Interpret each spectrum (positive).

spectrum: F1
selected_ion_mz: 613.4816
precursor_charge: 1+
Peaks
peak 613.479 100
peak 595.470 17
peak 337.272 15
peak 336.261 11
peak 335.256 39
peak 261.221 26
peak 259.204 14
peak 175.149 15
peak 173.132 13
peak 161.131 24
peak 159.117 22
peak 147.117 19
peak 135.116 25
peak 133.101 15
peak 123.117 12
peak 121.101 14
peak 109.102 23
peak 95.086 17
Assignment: Ion C39H65O5+, likely [M+H]+ of C39H64O5; structure open. Class: Glycerolipids. Estimated probability 0.95. tR 8.9 min.
Peaks:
- 613.479 C39H65O5+ precursor
- 595.470 C39H63O4+ (loss of H2O)
- 337.272 C21H37O3+
- 335.256 C21H35O3+
- 261.221 C18H29O+
- 259.204 C18H27O+
- 175.149 C13H19+
- 173.132 C13H17+
- 161.131 C12H17+
- 159.117 C12H15+
- 147.117 C11H15+
- 135.116 C10H15+
- 133.101 C10H13+
- 123.117 C9H15+
- 121.101 C9H13+
- 109.102 C8H13+
- 95.086 C7H11+

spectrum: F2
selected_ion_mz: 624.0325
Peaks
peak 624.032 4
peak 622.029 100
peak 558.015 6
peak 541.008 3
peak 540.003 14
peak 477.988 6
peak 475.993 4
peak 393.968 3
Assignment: No confident match or formula. tR 5.6 min.

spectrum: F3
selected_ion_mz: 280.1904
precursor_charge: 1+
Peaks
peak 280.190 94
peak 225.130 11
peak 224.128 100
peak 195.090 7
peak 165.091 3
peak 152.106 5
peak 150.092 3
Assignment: Ion C16H26NO3+, likely [M+H]+ of C16H25NO3; structure open. Estimated probability 0.96. tR 5.8 min.
Peaks:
- 280.190 C16H26NO3+ precursor
- 224.128 C12H18NO3+ (loss of C4H8)
- 152.106 C9H14NO+

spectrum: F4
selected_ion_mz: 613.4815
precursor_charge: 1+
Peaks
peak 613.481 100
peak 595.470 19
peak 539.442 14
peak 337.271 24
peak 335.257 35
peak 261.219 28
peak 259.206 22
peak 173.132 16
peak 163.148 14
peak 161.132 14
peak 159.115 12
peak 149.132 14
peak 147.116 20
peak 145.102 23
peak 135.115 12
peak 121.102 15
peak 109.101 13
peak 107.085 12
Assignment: Ion C39H65O5+, likely [M+H]+ of C39H64O5; structure open. Class: Glycerolipids. Estimated probability 0.94. tR 8.3 min.
Peaks:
- 613.481 C39H65O5+ precursor
- 595.470 C39H63O4+ (loss of H2O)
- 539.442 C36H59O3+ (loss of C3H6O2)
- 335.257 C21H35O3+
- 261.219 C18H29O+
- 259.206 C18H27O+
- 173.132 C13H17+
- 163.148 C12H19+
- 161.132 C12H17+
- 149.132 C11H17+
- 147.116 C11H15+
- 145.102 C11H13+
- 121.102 C9H13+
- 109.101 C8H13+
- 107.085 C8H11+

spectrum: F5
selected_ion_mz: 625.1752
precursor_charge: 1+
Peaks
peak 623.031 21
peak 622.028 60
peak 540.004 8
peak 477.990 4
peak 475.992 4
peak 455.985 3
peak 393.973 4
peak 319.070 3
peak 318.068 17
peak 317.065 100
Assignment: The ion is C28H33O16+. Class: Flavonoids. Estimated probability 0.97. tR 3.0 min.
Peaks:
- 317.065 C16H13O7+

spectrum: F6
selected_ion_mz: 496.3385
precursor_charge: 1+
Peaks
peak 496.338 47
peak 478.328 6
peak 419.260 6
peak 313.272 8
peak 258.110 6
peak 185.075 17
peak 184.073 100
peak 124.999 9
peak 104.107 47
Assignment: lysophosphatidylcholine; LPC 16:0; C24H50NO7P; [M+H]+. tR 5.8 min.
Peaks:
- 496.338 C24H51NO7P+ precursor
- 478.328 C24H49NO6P+ (loss of H2O)
- 313.272 C19H37O3+
- 258.110 C8H21NO6P+
- 184.073 C5H15NO4P+
- 124.999 C2H6O4P+
- 104.107 C5H14NO+

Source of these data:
Sample origin: Capsicum annuum
Instrument: maXis
Study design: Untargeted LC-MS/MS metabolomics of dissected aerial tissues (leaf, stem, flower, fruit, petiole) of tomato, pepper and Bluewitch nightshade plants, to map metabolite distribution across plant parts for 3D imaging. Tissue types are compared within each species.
This injection: material: dry fruit; method: maXis QTOF, C18, positive mode
Title: 3D Nightshade MaXis
Tags: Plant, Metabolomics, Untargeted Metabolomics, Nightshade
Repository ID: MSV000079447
